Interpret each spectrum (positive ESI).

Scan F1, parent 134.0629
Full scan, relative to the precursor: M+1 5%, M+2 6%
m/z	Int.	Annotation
134.0628	999	precursor
116.0522	124	C5H10NS+ (loss of H2O)
106.0315	211	C3H8NOS+ (loss of C2H4)
88.0211	440	C3H6NS+ (loss of C2H6O)
78.0003	87	CH4NOS+ (loss of C4H8)
59.9899	394	CH2NS+ (loss of C4H10O)
56.0492	231	C3H6N+ (loss of C2H6OS)
Interpretation: C5H12NOS+; most likely C5H11NOS as [M+H]+. No structure assigned. Estimated probability 0.98. tR 141 s. Collision energy 35.

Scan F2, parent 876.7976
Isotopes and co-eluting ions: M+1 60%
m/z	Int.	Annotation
603.5323	555	C39H71O4+
577.5169	999	C37H69O4+
575.5020	38
269.1524	29
265.2513	33
177.1112	29
135.1161	34
133.0851	43
121.1005	40	C9H13+
121.0641	42	C8H9O+
109.1005	31
105.0692	63	C8H9+
97.1006	31
95.0849	70	C7H11+
Interpretation: triacylglycerol; TG 52:2; C55H102O6; [M+NH4]+. Sum composition; the individual chains are not resolved. tR 121 s. Collision energy 35.

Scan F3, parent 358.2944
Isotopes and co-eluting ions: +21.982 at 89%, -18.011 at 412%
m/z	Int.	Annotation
340.2837	561	C20H38NO3+ (loss of H2O)
265.2517	198	C18H33O+ (loss of C2H7NO3)
247.2413	126	C18H31+
135.1162	118	C10H15+
121.1006	172	C9H13+
109.1007	94	C8H13+
97.1006	93	C7H13+
95.0850	117	C7H11+
93.0695	62	C7H9+
83.0850	133	C6H11+
81.0694	174	C6H9+
76.0389	999	C2H6NO2+
69.0694	156	C5H9+
67.0538	128	C5H7+
Interpretation: The ion is C20H40NO4+. Estimated probability 1.00. tR 131 s. Collision energy 35.

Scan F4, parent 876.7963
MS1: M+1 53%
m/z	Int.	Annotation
604.5356	501
603.5325	229	C39H71O4+
578.5199	999
577.5167	435	C37H69O4+
576.5065	54
265.2514	33
223.1451	25
136.1196	27
135.1161	33
133.0852	32
121.1004	49	C9H13+
109.1005	44	C8H13+
97.1006	34
95.0848	73	C7H11+
Interpretation: Level 3: TG 52:2 | C55H102O6 | [M+NH4]+. Sum composition; the individual chains are not resolved. tR 132 s. Collision energy 35.

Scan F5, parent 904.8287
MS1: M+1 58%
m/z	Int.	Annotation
815.8252	127
607.5568	676
606.5507	749
605.5432	999
604.5349	410
603.5319	143	C39H71O4+
599.4605	126
586.5942	114
400.4483	122
379.1530	115
266.0640	108
223.2359	108
180.1261	98
124.9726	95
Interpretation: triacylglycerol; TG 54:2; C57H106O6; [M+NH4]+. Sum composition; the individual chains are not resolved. tR 126 s. Collision energy 35.

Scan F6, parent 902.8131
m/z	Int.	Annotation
605.5433	77
603.5330	999	C39H71O4+
601.5146	65	C39H69O4+
265.2515	78	C18H33O+
221.1377	95
178.1150	44
177.1113	203
175.0953	45	C8H15O4+
134.0886	79
133.0853	466
117.0904	136	C6H13O2+
102.0669	45
97.1006	53	C7H13+
95.0850	61	C7H11+
Interpretation: C57H108NO6+; most likely C57H104O6 as [M+NH4]+. No structure assigned. Estimated probability 0.92. tR 130 s. Collision energy 35.

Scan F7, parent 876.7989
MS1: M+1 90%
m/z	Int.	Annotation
646.9719	21
603.5322	506	C39H71O4+
577.5164	999	C37H69O4+
575.5016	21
316.1960	19
286.7139	19
265.2512	45	C18H33O+
177.1112	23
133.0851	50
121.1005	34
111.1162	25
109.1004	43	C8H13+
97.1005	39
95.0849	58	C7H11+
Interpretation: Level 3: TG 52:2 | C55H102O6 | [M+NH4]+. tR 139 s. Collision energy 35.

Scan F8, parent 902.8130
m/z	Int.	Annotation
895.5401	114
857.8256	118
826.8525	108
603.5318	999	C39H71O4+
409.9171	100
336.8481	107
301.0707	93
214.9443	92
141.8811	76
134.0883	92
133.0852	380
117.0903	102	C6H13O2+
97.1006	64	C7H13+
Interpretation: Ion formula probably C57H108NO6+. tR 133 s. Collision energy 35.

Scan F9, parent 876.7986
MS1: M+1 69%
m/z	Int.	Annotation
850.4399	80
713.5269	85
604.5360	562
603.5326	331	C39H71O4+
578.5200	999
577.5170	391	C37H69O4+
519.5132	71
470.2240	76
458.3009	74
337.0949	68
278.7643	71
266.0037	69
265.2513	77	C18H33O+
95.0850	150	C7H11+
Interpretation: Lipid: TG 52:2 (C55H102O6, [M+NH4]+). tR 142 s. Collision energy 35.

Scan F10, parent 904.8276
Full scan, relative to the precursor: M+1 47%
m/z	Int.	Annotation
631.5655	41
607.5596	33
605.5455	999	C39H73O4+
604.5358	253
603.5319	486	C39H71O4+
577.5155	34
341.3401	28
265.2507	27
177.1115	38
135.1162	26
133.0850	102
121.0641	30
97.1005	45	C7H13+
95.0849	75	C7H11+
Interpretation: [M+NH4]+ of TG 54:2, C57H106O6 (rule-based lipid annotation). Only the total of carbons and double bonds is known. tR 133 s. Collision energy 35.

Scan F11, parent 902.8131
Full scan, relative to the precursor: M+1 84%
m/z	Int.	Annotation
605.5478	57	C39H73O4+
603.5322	999	C39H71O4+
601.5184	59
339.2876	25
265.2523	33
212.2195	19
177.1111	26
135.1157	30
133.0851	22
121.1005	44	C9H13+
109.1006	26
97.1004	22
95.0848	48	C7H11+
93.0693	23
Interpretation: triacylglycerol; TG 54:3; C57H104O6; [M+NH4]+. Only the total of carbons and double bonds is known. tR 143 s. Collision energy 35.

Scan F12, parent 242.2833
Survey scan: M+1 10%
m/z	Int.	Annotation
242.2834	999	precursor
206.9113	43
139.1612	52
130.1583	62	C8H20N+
100.0025	45
71.0851	138	C5H11+
57.0696	179	C4H9+
Interpretation: The ion is C16H36N+. Class: Organonitrogen compounds. Estimated probability 1.00. tR 137 s. Collision energy 35.

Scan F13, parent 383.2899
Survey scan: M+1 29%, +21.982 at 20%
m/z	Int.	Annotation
383.2903	31	precursor
336.9052	25
254.2467	41	C16H32NO+
237.2204	85	C16H29O+
147.0757	299	C5H11N2O3+
130.0493	999	C5H8NO3+
129.0652	412	C5H9N2O2+
101.0704	104	C4H9N2O+
97.1007	31	C7H13+
88.0514	27
84.0439	280	C4H6NO+
83.0848	40	C6H11+
83.0599	102	C4H7N2+
81.0694	36	C6H9+
Interpretation: FA 16:1 amide of glutamine, C21H38N2O4, [M+H]+ (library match). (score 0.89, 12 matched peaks). tR 143 s. Collision energy 35.

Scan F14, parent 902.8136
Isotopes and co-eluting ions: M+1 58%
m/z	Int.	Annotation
605.5457	53	C39H73O4+
603.5317	999	C39H71O4+
602.5192	20
601.5157	61	C39H69O4+
339.2880	19
265.2511	41	C18H33O+
247.2410	18
135.1160	35
121.1004	28
109.1004	28
107.0849	14
97.1005	21
95.0848	41	C7H11+
93.0692	14
Interpretation: [M+NH4]+ of TG 54:3, C57H104O6 (rule-based lipid annotation). Sum composition; the individual chains are not resolved. tR 123 s. Collision energy 35.

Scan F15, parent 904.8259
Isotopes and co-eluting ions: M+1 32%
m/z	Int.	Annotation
605.5456	999	C39H73O4+
604.5355	236
603.5325	481	C39H71O4+
577.5162	44	C37H69O4+
265.2521	33
177.1111	44
165.0900	56	C10H13O2+
133.0851	162
121.1005	37
121.0640	141	C8H9O+
109.1005	36
97.1006	43	C7H13+
95.0849	70	C7H11+
93.0692	35
Interpretation: triacylglycerol; TG 54:2; C57H106O6; [M+NH4]+. tR 130 s. Collision energy 35.

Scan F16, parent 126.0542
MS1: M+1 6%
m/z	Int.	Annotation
126.0543	999	precursor
109.0279	21	C6H5O2+ (loss of NH3)
108.0439	48	C6H6NO+ (loss of H2O)
98.0596	25	C5H8NO+ (loss of CO)
81.0330	75	C5H5O+ (loss of CH3NO)
80.0490	45	C5H6N+ (loss of CH2O2)
71.0123	76	C3H3O2+ (loss of C3H5N)
70.0647	45	C4H8N+ (loss of C2O2)
58.0648	15
57.0331	26	C3H5O+ (loss of C3H3NO)
56.0491	70	C3H6N+ (loss of C3H2O2)
55.0539	30	C4H7+ (loss of C2HNO2)
54.0335	40	C3H4N+ (loss of C3H4O2)
53.0383	104	C4H5+ (loss of C2H3NO2)
Interpretation: C6H8NO2+; most likely C6H7NO2 as [M+H]+. No structure assigned. Estimated probability 0.99. tR 138 s. Collision energy 35.
Candidates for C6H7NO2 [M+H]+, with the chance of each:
2-methyl-4H-1,4-oxazepin-5-one, CC1=CNC(=O)C=CO1 0.06
Cc1occc(=O)c1N (in silico) 0.04
Cc1c(N)occc1=O (in silico) 0.03
none of these 0.87

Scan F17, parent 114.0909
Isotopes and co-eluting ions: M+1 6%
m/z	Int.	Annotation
114.0908	999	precursor
102.9296	20
97.0643	30	C6H9O+ (loss of NH3)
96.0803	88	C6H10N+ (loss of H2O)
79.0538	127	C6H7+ (loss of H2O + NH3)
69.0695	127	C5H9+ (loss of CH3NO)
68.0491	37	C4H6N+ (loss of C2H6O)
58.0561	21
55.0539	82	C4H7+ (loss of C2H5NO)
55.0176	57	C3H3O+ (loss of C3H9N)
Interpretation: The ion is C6H12NO+. Estimated probability 1.00. tR 143 s. Collision energy 35.

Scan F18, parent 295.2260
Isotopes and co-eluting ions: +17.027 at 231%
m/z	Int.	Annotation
295.2267	584	precursor
277.2146	999	C18H29O2+ (loss of H2O)
274.8633	529
213.2599	499
151.1113	490	C10H15O+
133.1008	626	C10H13+
123.0799	493	C8H11O+
119.0848	599	C9H11+
105.0694	486	C8H9+
97.1008	594	C7H13+
95.0850	704	C7H11+
93.0693	670	C7H9+
81.0695	792	C6H9+
67.0539	880	C5H7+
Interpretation: The ion is C18H31O3+. Estimated probability 0.99. tR 129 s. Collision energy 35.

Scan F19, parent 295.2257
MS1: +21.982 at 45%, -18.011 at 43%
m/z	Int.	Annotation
277.2151	950	C18H29O2+ (loss of H2O)
257.2869	428
161.1323	502	C12H17+
109.1007	520	C8H13+
107.0849	670	C8H11+
105.0802	451
105.0692	594	C8H9+
95.0850	999	C7H11+
93.0695	570	C7H9+
81.0695	849	C6H9+
71.0851	742	C5H11+
69.0695	591	C5H9+
67.0539	950	C5H7+
61.9633	439
Interpretation: The ion is C18H31O3+. Class: Fatty Acyls. Estimated probability 1.00. tR 132 s. Collision energy 35.

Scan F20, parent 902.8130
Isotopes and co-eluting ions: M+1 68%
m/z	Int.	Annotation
605.5472	45	C39H73O4+
603.5318	999	C39H71O4+
601.5162	45	C39H69O4+
453.8349	15
339.2882	22
265.2511	44	C18H33O+
177.1115	19
135.1159	28
133.0853	29
121.1003	26
109.1004	27
107.0848	16
97.1006	32
95.0848	47	C7H11+
Interpretation: Level 3: TG 54:3 | C57H104O6 | [M+NH4]+. tR 139 s. Collision energy 35.

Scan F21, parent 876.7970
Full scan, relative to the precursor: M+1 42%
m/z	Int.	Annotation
605.5429	22
603.5320	594	C39H71O4+
579.5273	26
577.5164	999	C37H69O4+
576.5037	27
575.5026	34
265.2514	67	C18H33O+
135.1160	29
133.0853	35
123.1159	26
121.1003	45	C9H13+
109.1004	58	C8H13+
97.1006	32
95.0849	70	C7H11+
Interpretation: [M+NH4]+ of TG 52:2, C55H102O6 (rule-based lipid annotation). tR 135 s. Collision energy 35.

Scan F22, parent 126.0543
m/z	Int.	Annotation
126.0543	999	precursor
109.0279	22	C6H5O2+ (loss of NH3)
108.0437	39	C6H6NO+ (loss of H2O)
98.0596	19	C5H8NO+ (loss of CO)
81.0355	13
81.0330	68	C5H5O+ (loss of CH3NO)
80.0490	68	C5H6N+ (loss of CH2O2)
71.0123	77	C3H3O2+ (loss of C3H5N)
70.0647	38	C4H8N+ (loss of C2O2)
57.0331	27	C3H5O+ (loss of C3H3NO)
56.0491	50	C3H6N+ (loss of C3H2O2)
55.0539	17	C4H7+ (loss of C2HNO2)
54.0335	33	C3H4N+ (loss of C3H4O2)
53.0382	103	C4H5+ (loss of C2H3NO2)
Interpretation: C6H8NO2+; most likely C6H7NO2 as [M+H]+. No structure assigned. Estimated probability 0.99. tR 121 s. Collision energy 35.
Candidates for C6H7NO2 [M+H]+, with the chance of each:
2-methyl-4H-1,4-oxazepin-5-one, CC1=CNC(=O)C=CO1 0.06
Cc1occc(=O)c1N (in silico) 0.04
Cc1c(N)occc1=O (in silico) 0.03
none of these 0.87

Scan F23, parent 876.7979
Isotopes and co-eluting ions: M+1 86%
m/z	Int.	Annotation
603.5319	561	C39H71O4+
579.5265	24
578.5200	18
577.5162	999	C37H69O4+
575.5035	28
265.2516	30
239.2360	20
135.1161	42	C10H15+
123.1161	26
121.1003	28
109.1004	57	C8H13+
107.0848	22
97.1007	31
95.0848	60	C7H11+
Interpretation: [M+NH4]+ of TG 52:2, C55H102O6 (rule-based lipid annotation). Only the total of carbons and double bonds is known. tR 128 s. Collision energy 35.

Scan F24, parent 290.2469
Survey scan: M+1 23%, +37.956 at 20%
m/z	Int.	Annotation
249.2797	39
219.1735	999	C15H23O+ (loss of C4H9N)
215.0881	32
203.1423	120	C14H19O+ (loss of C5H13N)
164.9477	33
72.0804	73	C4H10N+
57.0696	34
Interpretation: The ion is C19H32NO+. Estimated probability 0.99. tR 144 s. Collision energy 35.

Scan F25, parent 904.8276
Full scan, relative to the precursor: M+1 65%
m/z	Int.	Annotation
887.6654	55
698.1533	47
681.3094	63
635.1022	57
631.5617	64	C41H75O4+
627.5593	47
605.5465	999	C39H73O4+
604.5359	182
603.5319	494	C39H71O4+
303.7495	47
135.1163	48	C10H15+
133.0851	57
109.1005	51	C8H13+
95.0848	123	C7H11+
Interpretation: triacylglycerol; TG 54:2; C57H106O6; [M+NH4]+. tR 136 s. Collision energy 35.

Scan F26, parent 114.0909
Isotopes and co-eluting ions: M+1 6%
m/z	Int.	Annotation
114.0908	999	precursor
97.0642	30	C6H9O+ (loss of NH3)
96.0802	83	C6H10N+ (loss of H2O)
95.0487	19
84.8926	11
79.0538	138	C6H7+ (loss of H2O + NH3)
72.0805	56	C4H10N+ (loss of C2H2O)
70.0648	27	C4H8N+ (loss of C2H4O)
69.0695	120	C5H9+ (loss of CH3NO)
68.0491	23	C4H6N+ (loss of C2H6O)
67.0539	16	C5H7+ (loss of CH5NO)
58.0284	19	C2H4NO+ (loss of C4H8)
55.0539	92	C4H7+ (loss of C2H5NO)
55.0175	29	C3H3O+ (loss of C3H9N)
Interpretation: The ion is C6H12NO+. Estimated probability 1.00. tR 137 s. Collision energy 35.

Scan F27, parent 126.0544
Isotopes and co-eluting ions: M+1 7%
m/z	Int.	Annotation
126.0543	999	precursor
109.0279	19	C6H5O2+ (loss of NH3)
108.0438	32	C6H6NO+ (loss of H2O)
98.0594	23	C5H8NO+ (loss of CO)
81.0331	64	C5H5O+ (loss of CH3NO)
80.0491	43	C5H6N+ (loss of CH2O2)
71.0123	49	C3H3O2+ (loss of C3H5N)
70.0648	50	C4H8N+ (loss of C2O2)
57.0332	16	C3H5O+ (loss of C3H3NO)
56.0491	42	C3H6N+ (loss of C3H2O2)
55.0539	22	C4H7+ (loss of C2HNO2)
54.0335	31	C3H4N+ (loss of C3H4O2)
53.0398	14
53.0383	82	C4H5+ (loss of C2H3NO2)
Interpretation: The ion is C6H8NO2+. Estimated probability 1.00. tR 132 s. Collision energy 35.

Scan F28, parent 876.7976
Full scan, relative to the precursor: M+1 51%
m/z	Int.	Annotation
605.5452	21
603.5324	574	C39H71O4+
579.5298	18
577.5167	999	C37H69O4+
576.5045	21
575.5004	38
339.2885	18
265.2513	43	C18H33O+
135.1161	31
123.1161	18
121.1005	32
109.1005	40	C8H13+
97.1006	28
95.0849	67	C7H11+
Interpretation: Level 3: TG 52:2 | C55H102O6 | [M+NH4]+. Only the total of carbons and double bonds is known. tR 124 s. Collision energy 35.

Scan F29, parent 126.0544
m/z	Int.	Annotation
126.0543	999	precursor
109.0278	17	C6H5O2+ (loss of NH3)
108.0439	28	C6H6NO+ (loss of H2O)
98.0596	14	C5H8NO+ (loss of CO)
81.0330	70	C5H5O+ (loss of CH3NO)
80.0490	38	C5H6N+ (loss of CH2O2)
71.0123	76	C3H3O2+ (loss of C3H5N)
70.0647	40	C4H8N+ (loss of C2O2)
68.9967	20	C3HO2+ (loss of C3H7N)
57.0332	19	C3H5O+ (loss of C3H3NO)
56.0491	54	C3H6N+ (loss of C3H2O2)
55.0539	27	C4H7+ (loss of C2HNO2)
54.0335	42	C3H4N+ (loss of C3H4O2)
53.0382	77	C4H5+ (loss of C2H3NO2)
Interpretation: The ion is C6H8NO2+. Estimated probability 1.00. tR 135 s. Collision energy 35.

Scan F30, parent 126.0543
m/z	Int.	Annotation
126.0543	999	precursor
109.0279	21	C6H5O2+ (loss of NH3)
108.0439	38	C6H6NO+ (loss of H2O)
98.0595	26	C5H8NO+ (loss of CO)
81.0331	75	C5H5O+ (loss of CH3NO)
80.0490	51	C5H6N+ (loss of CH2O2)
71.0124	80	C3H3O2+ (loss of C3H5N)
70.0648	33	C4H8N+ (loss of C2O2)
57.0332	26	C3H5O+ (loss of C3H3NO)
56.0492	77	C3H6N+ (loss of C3H2O2)
55.0539	24	C4H7+ (loss of C2HNO2)
55.0176	24	C3H3O+ (loss of C3H5NO)
54.0335	46	C3H4N+ (loss of C3H4O2)
53.0383	96	C4H5+ (loss of C2H3NO2)
Interpretation: C6H8NO2+; most likely C6H7NO2 as [M+H]+. No structure assigned. Estimated probability 0.99. tR 129 s. Collision energy 35.
Candidates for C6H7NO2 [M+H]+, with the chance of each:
2-methyl-4H-1,4-oxazepin-5-one, CC1=CNC(=O)C=CO1 0.06
Cc1occc(=O)c1N (in silico) 0.04
Cc1c(N)occc1=O (in silico) 0.03
none of these 0.87

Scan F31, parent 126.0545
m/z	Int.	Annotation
126.0544	999	precursor
109.0278	21	C6H5O2+ (loss of NH3)
108.0438	42	C6H6NO+ (loss of H2O)
98.0595	26	C5H8NO+ (loss of CO)
81.0331	49	C5H5O+ (loss of CH3NO)
80.0490	46	C5H6N+ (loss of CH2O2)
71.0124	71	C3H3O2+ (loss of C3H5N)
70.0647	30	C4H8N+ (loss of C2O2)
57.0331	22	C3H5O+ (loss of C3H3NO)
56.0491	45	C3H6N+ (loss of C3H2O2)
55.0539	27	C4H7+ (loss of C2HNO2)
55.0176	18	C3H3O+ (loss of C3H5NO)
54.0335	33	C3H4N+ (loss of C3H4O2)
53.0383	88	C4H5+ (loss of C2H3NO2)
Interpretation: C6H8NO2+; most likely C6H7NO2 as [M+H]+. No structure assigned. Estimated probability 0.99. tR 124 s. Collision energy 35.
Candidates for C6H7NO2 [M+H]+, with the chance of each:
2-methyl-4H-1,4-oxazepin-5-one, CC1=CNC(=O)C=CO1 0.06
Cc1occc(=O)c1N (in silico) 0.04
Cc1c(N)occc1=O (in silico) 0.03
none of these 0.87

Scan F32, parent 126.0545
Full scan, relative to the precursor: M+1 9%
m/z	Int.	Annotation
126.0543	999	precursor
109.0278	17	C6H5O2+ (loss of NH3)
108.0438	56	C6H6NO+ (loss of H2O)
98.0595	25	C5H8NO+ (loss of CO)
81.0330	64	C5H5O+ (loss of CH3NO)
80.0490	43	C5H6N+ (loss of CH2O2)
71.0123	79	C3H3O2+ (loss of C3H5N)
70.0647	27	C4H8N+ (loss of C2O2)
68.9968	15	C3HO2+ (loss of C3H7N)
56.0491	73	C3H6N+ (loss of C3H2O2)
55.0539	29	C4H7+ (loss of C2HNO2)
55.0175	15	C3H3O+ (loss of C3H5NO)
54.0335	30	C3H4N+ (loss of C3H4O2)
53.0382	75	C4H5+ (loss of C2H3NO2)
Interpretation: C6H8NO2+; most likely C6H7NO2 as [M+H]+. No structure assigned. Estimated probability 0.99. tR 142 s. Collision energy 35.
Candidates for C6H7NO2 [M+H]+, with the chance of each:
2-methyl-4H-1,4-oxazepin-5-one, CC1=CNC(=O)C=CO1 0.06
Cc1occc(=O)c1N (in silico) 0.04
Cc1c(N)occc1=O (in silico) 0.03
none of these 0.87

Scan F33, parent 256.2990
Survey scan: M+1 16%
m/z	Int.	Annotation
162.9927	152
159.8978	114
128.0701	124
72.0804	151	C4H10N+
58.0648	999	C3H8N+
Interpretation: The ion is C17H38N+. Estimated probability 0.96. tR 137 s. Collision energy 35.

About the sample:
Organism or sample type: Homo sapiens
Mass spectrometer: Obitrap ID-X Tribrid
Study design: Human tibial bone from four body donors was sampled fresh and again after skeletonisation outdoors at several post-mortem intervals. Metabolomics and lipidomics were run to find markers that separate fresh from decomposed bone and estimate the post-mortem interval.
Method: HILIC, positive ESI, metabolomics
Decomposition stage: Fresh
Material: tibial bone
Clinical group: deceased body donor
Time: 2-10 days (fresh, pre-placement)
Data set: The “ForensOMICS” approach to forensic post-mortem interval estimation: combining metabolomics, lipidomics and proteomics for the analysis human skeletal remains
